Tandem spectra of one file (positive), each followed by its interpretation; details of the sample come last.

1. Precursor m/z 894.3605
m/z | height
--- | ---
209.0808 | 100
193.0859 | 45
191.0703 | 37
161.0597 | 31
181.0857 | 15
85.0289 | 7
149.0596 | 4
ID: Unknown. RT = 3.7 min

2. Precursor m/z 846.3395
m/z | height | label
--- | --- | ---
311.1277 | 100 | C19H19O4+
137.0597 | 74 | C8H9O2+
323.1276 | 38 | C20H19O4+
175.0754 | 27 | C11H11O2+
279.1015 | 25 | C18H15O3+
161.0597 | 16 | C10H9O2+
341.1380 | 13 | C20H21O5+
187.0753 | 9 | C12H11O2+
291.1014 | 9 | C19H15O3+
251.1069 | 7 | C17H15O2+
85.0289 | 7 | C4H5O2+
ID: Likely formula C38H52O20 ([M+NH4]+, ion C38H56NO20+). Estimated probability 0.97. RT = 3.9 min

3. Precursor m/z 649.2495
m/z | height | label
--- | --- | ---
137.0598 | 100 | C8H9O2+
311.1278 | 74 | C19H19O4+
175.0751 | 42 | C11H11O2+
85.0290 | 41 | C4H5O2+
323.1281 | 39 | C20H19O4+
279.1016 | 23 | C18H15O3+
71.0499 | 21 | C4H7O+
291.1017 | 21 | C19H15O3+
161.0596 | 21 | C10H9O2+
187.0758 | 13 | C12H11O2+
129.0549 | 13 | C6H9O3+
251.1063 | 12 | C17H15O2+
199.0754 | 9 | C13H11O2+
341.1388 | 5 | C20H21O5+
ID: Ion formula C32H41O14+; adduct and structure open. Estimated probability 1.00. RT = 3.9 min

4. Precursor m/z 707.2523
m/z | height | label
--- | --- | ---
707.2520 | 100 | C32H44NaO16+ precursor
349.1104 | 41 | C12H22NaO10+
131.0493 | 29 | C9H7O+
185.0571 | 20 | C10H10NaO2+
383.1454 | 15 | C20H24NaO6+
163.0752 | 14 | C10H11O2+
381.1305 | 8 | C20H22NaO6+
161.0593 | 6 | C10H9O2+
219.0619 | 6 | C10H12NaO4+
347.0949 | 6 | C12H20NaO10+
349.0695 | 2 | C18H14NaO6+
510.1737 | 2 | 
103.0544 | 2 | C8H7+
519.8524 | 2 | 
ID: Likely formula C32H44O16 ([M+Na]+, ion C32H44NaO16+). Estimated probability 0.98. RT = 4.0 min

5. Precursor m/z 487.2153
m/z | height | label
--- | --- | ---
487.2147 | 100 | C21H36NaO11+ precursor
333.0792 | 53 | C11H18NaO10+ (C10H18O lost)
335.0948 | 11 | C11H20NaO10+ (C10H16O lost)
ID: Likely formula C21H36O11 ([M+Na]+, ion C21H36NaO11+). Likely class: Fatty Acyls. Estimated probability 0.99. RT = 4.1 min.
Structure candidates for C21H36O11 [M+Na]+, most likely first: 10% C=CC(C)(CCC=C(C)CO)OC1OC(COC2OCC(O)C(O)C2O)C(O)C(O)C1O | 5% C=CC(C)(CCC=C(C)CO)OC1OC(COC2OCC(O)(CO)C2O)C(O)C(O)C1O | 85% not listed

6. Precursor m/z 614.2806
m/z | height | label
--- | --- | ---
209.0808 | 100 | C11H13O4+
181.0859 | 14 | C10H13O3+
177.0548 | 12 | C10H9O3+
191.0705 | 9 | C11H11O3+
161.0595 | 7 | C10H9O2+
149.0597 | 6 | C9H9O2+
193.0859 | 5 | C11H13O3+
93.0340 | 4 | C6H5O+
ID: Likely formula C29H40O13 ([M+NH4]+, ion C29H44NO13+). Estimated probability 0.94. RT = 4.1 min

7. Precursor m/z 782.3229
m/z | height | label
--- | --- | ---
163.0753 | 100 | C10H11O2+
131.0493 | 64 | C9H7O+
357.1335 | 46 | C20H21O6+
161.0592 | 44 | C10H9O2+
209.0811 | 30 | C11H13O4+
183.0655 | 26 | C9H11O4+
137.0598 | 19 | C8H9O2+
179.0704 | 19 | C10H11O3+
205.0858 | 17 | C12H13O3+
187.0755 | 16 | C12H11O2+
167.0703 | 15 | C9H11O3+
339.1227 | 15 | C20H19O5+
225.0750 | 13 | C11H13O5+
337.1079 | 13 | C20H17O5+
ID: Likely formula C37H48O17 ([M+NH4]+, ion C37H52NO17+). Estimated probability 0.95. RT = 4.2 min

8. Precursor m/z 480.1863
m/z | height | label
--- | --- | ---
273.0756 | 100 | C15H13O5+
227.0702 | 33 | C14H11O3+
255.0651 | 25 | C15H11O4+
137.0233 | 18 | C7H5O3+
199.0753 | 6 | C13H11O2+
179.0339 | 6 | C9H7O4+
ID: Likely formula C23H26O10 ([M+NH4]+, ion C23H30NO10+). Estimated probability 0.89. RT = 4.3 min

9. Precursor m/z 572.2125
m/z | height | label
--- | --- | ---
285.0756 | 100 | C16H13O5+
572.2122 | 56 | C29H34NO11+ precursor
288.1438 | 13 | C13H22NO6+
84.0813 | 10 | C5H10N+
144.1019 | 4 | C7H14NO2+
ID: Ion formula C29H34NO11+; adduct and structure open. Estimated probability 1.00. RT = 4.3 min

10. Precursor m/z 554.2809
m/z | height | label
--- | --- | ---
195.1380 | 100 | C12H19O2+
339.1800 | 58 | 
177.1274 | 50 | C12H17O+
321.1696 | 49 | 
135.1169 | 45 | C10H15+
357.1907 | 36 | C18H29O7+ (C6H15NO6 lost)
303.1597 | 35 | C18H23O4+
151.1120 | 25 | C10H15O+
177.0546 | 23 | C10H9O3+
141.0914 | 21 | C8H13O2+
149.1326 | 20 | C11H17+
81.0341 | 17 | C5H5O+
285.1486 | 17 | C18H21O3+
193.1225 | 16 | C12H17O2+
ID: Likely formula C24H40O13 ([M+NH4]+, ion C24H44NO13+). Estimated probability 0.99. RT = 4.3 min

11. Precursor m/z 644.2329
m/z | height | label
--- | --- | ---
161.0597 | 100 | C10H9O2+
268.0815 | 47 | C12H14NO6+
124.0395 | 47 | C6H6NO2+
106.0291 | 31 | C6H4NO+
250.0709 | 27 | C12H12NO5+
578.2020 | 25 | C31H32NO10+ (CH6O3 lost)
179.0702 | 24 | C10H11O3+
151.0753 | 22 | C9H11O2+
137.0598 | 20 | C8H9O2+
119.0492 | 12 | C8H7O+
309.1120 | 12 | C19H17O4+
147.0442 | 11 | C9H7O2+
187.0754 | 10 | C12H11O2+
109.0288 | 10 | C6H5O2+
ID: Likely formula C32H37NO13 ([M+H]+, ion C32H38NO13+). Estimated probability 0.99. RT = 4.4 min

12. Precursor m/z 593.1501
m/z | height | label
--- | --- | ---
447.1295 | 100 | C22H23O10+ (C5H6O5 lost)
285.0753 | 94 | C16H13O5+
285.0391 | 83 | C15H9O6+
85.0289 | 60 | C4H5O2+
257.0442 | 32 | C14H9O5+
129.0547 | 32 | C6H9O3+
147.0650 | 4 | C6H11O4+
ID: Likely formula C27H28O15 ([M+H]+, ion C27H29O15+). Estimated probability 0.94. RT = 4.4 min

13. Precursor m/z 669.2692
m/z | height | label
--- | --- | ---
137.0597 | 100 | C8H9O2+
285.1119 | 20 | C17H17O4+
349.1434 | 10 | C22H21O4+
151.0752 | 10 | C9H11O2+
379.1535 | 9 | C23H23O5+
651.2584 | 9 | C39H39O9+ (H2O lost)
367.1542 | 8 | C22H23O5+
337.1429 | 7 | C21H21O4+
397.1651 | 7 | C23H25O6+
163.0749 | 6 | C10H11O2+
213.0906 | 6 | C14H13O2+
187.0751 | 5 | C12H11O2+
161.0596 | 5 | C10H9O2+
317.1162 | 4 | C21H17O3+
ID: Best ion formula, uncertain: C39H41O10+. Estimated probability 0.78. RT = 4.4 min

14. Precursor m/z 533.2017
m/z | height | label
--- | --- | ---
167.0703 | 100 | C9H11O3+
341.1382 | 28 | C20H21O5+ (C7H12O6 lost)
187.0753 | 27 | C12H11O2+
175.0753 | 26 | C11H11O2+
309.1118 | 16 | C19H17O4+
353.1381 | 15 | C21H21O5+ (C6H12O6 lost)
321.1120 | 14 | C20H17O4+
161.0596 | 12 | C10H9O2+
191.0702 | 11 | C11H11O3+
281.1171 | 9 | C18H17O3+
199.0753 | 8 | C13H11O2+
289.0855 | 5 | C19H13O3+
107.0494 | 4 | 
ID: Level 3: related to the [M+H-H2O]+ ion of Dehydrodiconiferyl alcohol 4-O-beta-D-glucopyranoside, COc1cc(C2Oc3c(OC)cc(C=CCO)cc3C2CO)ccc1OC1OC(CO)C(O)C(O)C1O, with +CH2O (+30.0106 Da). That gives C27H33O11+. The link is tentative. RT = 4.4 min

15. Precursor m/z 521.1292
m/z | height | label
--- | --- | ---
273.0757 | 100 | C15H13O5+
227.0702 | 65 | C14H11O3+
255.0651 | 41 | C15H11O4+
137.0233 | 40 | C7H5O3+
199.0755 | 17 | C13H11O2+
127.0391 | 17 | C6H7O3+
85.0289 | 15 | C4H5O2+
179.0337 | 10 | C9H7O4+
159.0288 | 8 | C6H7O5+
145.0495 | 8 | C6H9O4+
109.0286 | 7 | C6H5O2+
105.0185 | 6 | C3H5O4+
97.0289 | 6 | C5H5O2+
107.0496 | 5 | C7H7O+
ID: Ion formula C24H25O13+; adduct and structure open. Estimated probability 0.99. RT = 4.5 min

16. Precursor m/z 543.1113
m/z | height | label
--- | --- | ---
543.1113 | 100 | C24H24NaO13+ precursor
499.1209 | 52 | C23H24NaO11+ (CO2 lost)
457.1105 | 15 | C21H22NaO10+ (C3H2O3 lost)
295.0574 | 12 | C15H12NaO5+
227.0529 | 3 | C8H12NaO6+
363.1058 | 3 | C16H20NaO8+ (C8H4O5 lost)
381.1320 | 2 | C20H22NaO6+ (C4H2O7 lost)
ID: Likely formula C24H24O13 ([M+Na]+, ion C24H24NaO13+). Estimated probability 0.99. RT = 4.5 min.
Structure candidates for C24H24O13 [M+Na]+, most likely first: 22% O=C(O)CC(=O)OCC1OC(Oc2cc(O)c3c(c2)OC(c2ccc(O)cc2)CC3=O)C(O)C(O)C1O | 6% O=C(O)CC(=O)OCC1OC(OC2=Cc3c(O)cc(O)cc3OC2c2ccc(O)cc2)C(O)C(O)C1O | 72% not listed

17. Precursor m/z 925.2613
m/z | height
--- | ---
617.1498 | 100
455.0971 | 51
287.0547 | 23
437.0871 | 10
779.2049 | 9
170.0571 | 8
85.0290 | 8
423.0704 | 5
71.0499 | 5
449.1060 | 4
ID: No annotation. RT = 4.5 min

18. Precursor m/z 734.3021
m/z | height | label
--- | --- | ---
309.1121 | 100 | C19H17O4+
187.0753 | 73 | C12H11O2+
137.0597 | 67 | C8H9O2+
327.1228 | 58 | C19H19O5+
311.1273 | 29 | C19H19O4+
161.0598 | 27 | C10H9O2+
175.0751 | 26 | C11H11O2+
217.0858 | 25 | C13H13O3+
199.0749 | 25 | C13H11O2+
321.1119 | 24 | C20H17O4+
205.0856 | 19 | C12H13O3+
179.0701 | 14 | C10H11O3+
277.0854 | 13 | C18H13O3+
279.1023 | 12 | C18H15O3+
ID: Likely formula C36H44O15 ([M+NH4]+, ion C36H48NO15+). Estimated probability 0.99. RT = 4.5 min

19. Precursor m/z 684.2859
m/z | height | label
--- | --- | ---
311.1276 | 100 | C19H19O4+
137.0597 | 86 | C8H9O2+
279.1015 | 38 | C18H15O3+
175.0754 | 30 | C11H11O2+
161.0597 | 22 | C10H9O2+
323.1275 | 19 | C20H19O4+
251.1066 | 15 | C17H15O2+
187.0753 | 15 | C12H11O2+
341.1381 | 11 | C20H21O5+
291.1013 | 8 | C19H15O3+
199.0752 | 6 | C13H11O2+
ID: Likely formula C32H42O15 ([M+NH4]+, ion C32H46NO15+). Estimated probability 0.99. RT = 4.6 min.
Structure candidates for C32H42O15 [M+NH4]+, most likely first: 6% COc1cc(C2Oc3c(OC)cc(C=CCOC4OC(COC5OC(C)C(O)C(O)C5O)C(O)C(O)C4O)cc3C2CO)ccc1O (in silico) | 4% COc1cc(C2Oc3c(OC)cc(C=CCOC4OC(CO)C(O)C(O)C4O)cc3C2COC2OC(C)C(O)C(O)C2O)ccc1O (in silico) | 90% not listed

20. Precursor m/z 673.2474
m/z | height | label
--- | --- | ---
673.2463 | 100 | C32H42NaO14+ precursor
205.0470 | 34 | C9H10NaO4+
429.1515 | 14 | C21H26NaO8+
415.1355 | 11 | C20H24NaO8+
263.0900 | 7 | C12H16NaO5+
476.1640 | 6 | C22H29NaO10+•
445.1464 | 4 | C21H26NaO9+
250.0813 | 4 | C11H15NaO5+•
249.0736 | 3 | C11H14NaO5+
477.1707 | 3 | 
135.1567 | 2 | 
512.4296 | 2 | 
148.9670 | 2 | 
320.2624 | 2 | 
ID: Likely formula C32H42O14 ([M+Na]+, ion C32H42NaO14+). Estimated probability 0.96. RT = 4.6 min.
Structure candidates for C32H42O14 [M+Na]+, most likely first: 34% COc1cc(C(O)C(CO)Oc2c(OC)cc(C(O)C(CO)Oc3c(OC)cc(CC(O)CO)cc3OC)cc2OC)ccc1O | 5% COc1cc(C(O)C(CO)Oc2c(OC)cc(C(O)C(CO)Oc3c(OC)cc(C(C)O)cc3OC)cc2OC)cc(OC)c1O (in silico) | 61% not listed

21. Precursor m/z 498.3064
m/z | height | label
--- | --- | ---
498.3059 | 100 | C26H44NO8+ precursor
84.0813 | 21 | C5H10N+
288.1440 | 10 | C13H22NO6+
144.1018 | 6 | C7H14NO2+
211.1693 | 4 | C13H23O2+
193.1589 | 3 | C13H21O+
135.1169 | 3 | C10H15+
175.1480 | 2 | C13H19+
109.1015 | 2 | C8H13+
205.0708 | 1 | C8H13O6+
119.0859 | 1 | C9H11+
270.1325 | 1 | 
246.1339 | 1 | C11H20NO5+
126.0913 | 1 | C7H12NO+
ID: Formula only (level 4): ion C26H44NO8+; adduct uncertain. RT = 4.6 min

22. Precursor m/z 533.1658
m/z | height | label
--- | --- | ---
295.0600 | 100 | C17H11O5+
457.1129 | 14 | C23H21O10+ (C3H8O2 lost)
85.0289 | 12 | C4H5O2+
59.0499 | 6 | C3H7O+
127.0391 | 4 | C6H7O3+
ID: Likely formula C26H28O12 ([M+H]+, ion C26H29O12+). Estimated probability 0.85. RT = 4.6 min

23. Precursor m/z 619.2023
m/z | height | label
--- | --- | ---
167.0703 | 100 | C9H11O3+
341.1383 | 48 | C20H21O5+
353.1382 | 36 | C21H21O5+
175.0755 | 32 | C11H11O2+
187.0754 | 26 | C12H11O2+
321.1122 | 18 | C20H17O4+
191.0703 | 16 | C11H11O3+
309.1123 | 16 | C19H17O4+
161.0597 | 11 | C10H9O2+
199.0755 | 9 | C13H11O2+
127.0391 | 9 | C6H7O3+
85.0290 | 8 | C4H5O2+
281.1171 | 8 | C18H17O3+
289.0863 | 7 | C19H13O3+
ID: Ion formula C30H35O14+; adduct and structure open. Estimated probability 0.94. RT = 4.6 min

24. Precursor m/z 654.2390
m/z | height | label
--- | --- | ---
167.0703 | 100 | C9H11O3+
341.1382 | 75 | C20H21O5+
353.1383 | 31 | C21H21O5+
175.0754 | 30 | C11H11O2+
187.0753 | 21 | C12H11O2+
309.1120 | 20 | C19H17O4+
127.0391 | 14 | C6H7O3+
191.0700 | 14 | C11H11O3+
371.1498 | 13 | C21H23O6+
85.0290 | 11 | C4H5O2+
359.1491 | 11 | C20H23O6+
321.1125 | 10 | C20H17O4+
161.0596 | 10 | C10H9O2+
281.1173 | 8 | C18H17O3+
ID: Likely formula C30H36O15 ([M+NH4]+, ion C30H40NO15+). Estimated probability 0.97. RT = 4.6 min

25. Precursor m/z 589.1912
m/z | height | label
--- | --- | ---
137.0598 | 100 | C8H9O2+
311.1277 | 61 | C19H19O4+
175.0754 | 45 | C11H11O2+
323.1277 | 43 | C20H19O4+
161.0597 | 24 | C10H9O2+
279.1016 | 21 | C18H15O3+
291.1016 | 21 | C19H15O3+
127.0391 | 19 | C6H7O3+
85.0289 | 17 | C4H5O2+
187.0754 | 13 | C12H11O2+
251.1065 | 12 | C17H15O2+
109.0286 | 10 | C6H5O2+
199.0755 | 8 | C13H11O2+
145.0495 | 6 | C6H9O4+
ID: Ion formula C29H33O13+; adduct and structure open. Estimated probability 0.99. RT = 4.7 min

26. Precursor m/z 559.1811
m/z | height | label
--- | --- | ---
311.1277 | 100 | C19H19O4+
353.1383 | 29 | C21H21O5+
137.0598 | 28 | C8H9O2+
279.1015 | 26 | C18H15O3+
335.1277 | 24 | C21H19O4+
323.1277 | 21 | C20H19O4+
127.0391 | 21 | C6H7O3+
85.0290 | 21 | C4H5O2+
303.1013 | 17 | C20H15O3+
175.0754 | 16 | C11H11O2+
401.1381 | 15 | C25H21O5+ (C3H10O7 lost)
229.0860 | 15 | C14H13O3+
321.1124 | 14 | C20H17O4+
109.0288 | 13 | C6H5O2+
ID: Ion formula C28H31O12+; adduct and structure open. Estimated probability 0.96. RT = 4.7 min

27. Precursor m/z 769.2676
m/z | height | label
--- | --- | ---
769.2670 | 100 | C37H46NaO16+ precursor
607.2149 | 30 | C31H36NaO11+ (C6H10O5 lost)
410.1325 | 15 | C21H23NaO7+•
351.1055 | 9 | C15H20NaO8+
365.1181 | 8 | C25H17O3+
299.0916 | 7 | C17H15O5+
175.0362 | 5 | C8H8NaO3+
363.1053 | 4 | C16H20NaO8+
559.1938 | 2 | C30H32NaO9+
219.0631 | 2 | C10H12NaO4+
487.1553 | 2 | 
591.2227 | 2 | C33H35O10+ (C4H11NaO6 lost)
411.1391 | 2 | C30H19O2+
177.0538 | 2 | C10H9O3+
ID: Likely formula C37H46O16 ([M+Na]+, ion C37H46NaO16+). Estimated probability 0.94. RT = 4.8 min.
Structure candidates for C37H46O16 [M+Na]+, most likely first: 14% COc1cc(C2OCC3C(c4cc(OC)c(OC(CO)C(O)c5ccc(OC6OC(CO)C(O)C(O)C6O)c(OC)c5)c(OC)c4)OCC23)ccc1O (in silico) | 4% COc1cc(C2OC(c3cc(OC)c(OC(CO)C(O)c4ccc(OC5OC(CO)C(O)C(O)C5O)c(OC)c4)c(OC)c3)C3COCC23)ccc1O | 82% not listed

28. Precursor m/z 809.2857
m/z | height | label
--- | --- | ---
445.1128 | 100 | C22H21O10+
501.1755 | 65 | C26H29O10+
283.0599 | 15 | C16H11O5+
339.1227 | 5 | C20H19O5+
ID: Likely formula C38H48O19 ([M+H]+, ion C38H49O19+). Estimated probability 0.94. RT = 4.9 min

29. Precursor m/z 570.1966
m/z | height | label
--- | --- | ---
283.0600 | 100 | C16H11O5+
570.1967 | 66 | C29H32NO11+ precursor
288.1440 | 14 | C13H22NO6+
84.0813 | 13 | C5H10N+
144.1019 | 4 | C7H14NO2+
ID: Ion formula C29H32NO11+; adduct and structure open. Estimated probability 0.96. RT = 4.9 min

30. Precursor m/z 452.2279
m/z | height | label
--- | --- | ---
84.0813 | 100 | C5H10N+
452.2278 | 62 | C23H34NO8+ precursor
288.1440 | 47 | C13H22NO6+ (C10H12O2 lost)
144.1019 | 36 | C7H14NO2+
270.1334 | 18 | C13H20NO5+ (C10H14O3 lost)
252.1232 | 4 | C13H18NO4+
ID: Best ion formula, uncertain: C23H34NO8+. Estimated probability 0.85. RT = 4.9 min

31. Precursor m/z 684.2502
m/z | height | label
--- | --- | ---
205.0858 | 100 | C12H13O3+
265.1070 | 57 | C14H17O5+
235.0963 | 30 | C13H15O4+
401.1594 | 28 | C22H25O7+
217.0859 | 25 | C13H13O3+
383.1479 | 23 | C22H23O6+
167.0703 | 22 | C9H11O3+
127.0391 | 15 | C6H7O3+
330.1091 | 14 | C18H18O6+•
173.0597 | 14 | C11H9O2+
247.0960 | 10 | C14H15O4+
145.0497 | 8 | C6H9O4+
351.1240 | 6 | C21H19O5+
231.0492 | 6 | C9H11O7+
ID: Likely formula C31H38O16 ([M+NH4]+, ion C31H42NO16+). Likely class: Lignan glycosides. Estimated probability 0.99. RT = 4.9 min.
Structure candidates for C31H38O16 [M+NH4]+, most likely first: 22% COc1cc(C2OCC3C(c4cc(OC)c(OC5OC(COC(=O)CC(=O)O)C(O)C(O)C5O)c(OC)c4)OCC23)cc(OC)c1O (in silico) | 78% not listed

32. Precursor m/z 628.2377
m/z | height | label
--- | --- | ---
219.1015 | 100 | C13H15O3+
268.0815 | 89 | C12H14NO6+
124.0395 | 59 | C6H6NO2+
106.0291 | 28 | C6H4NO+
189.0910 | 27 | C12H13O2+
250.0708 | 24 | C12H12NO5+
137.0597 | 12 | C8H9O2+
207.1011 | 10 | C12H15O3+
109.0288 | 8 | C6H5O2+
127.0393 | 7 | C6H7O3+
628.2399 | 7 | C32H38NO12+ precursor
325.1425 | 6 | C20H21O4+
232.0605 | 4 | C12H10NO4+
ID: Ion formula C32H38NO12+; adduct and structure open. Estimated probability 0.94. RT = 5.0 min

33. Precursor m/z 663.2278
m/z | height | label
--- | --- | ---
445.1127 | 100 | C22H21O10+
501.1755 | 42 | C26H29O10+ (C6H10O5 lost)
283.0599 | 21 | C16H11O5+
339.1226 | 5 | C20H19O5+
ID: Likely formula C32H38O15 ([M+H]+, ion C32H39O15+). Estimated probability 0.99. RT = 5.0 min

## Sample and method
Organism or sample type: Baptisia tinctoria
Mass spectrometer: Orbitrap Fusion
Study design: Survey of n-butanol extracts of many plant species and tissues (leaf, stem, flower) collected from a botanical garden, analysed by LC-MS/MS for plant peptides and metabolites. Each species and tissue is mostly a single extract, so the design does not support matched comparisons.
Material: stem
Setting: botanical garden, adult live plants
Project: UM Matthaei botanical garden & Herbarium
Keywords: Plant peptides
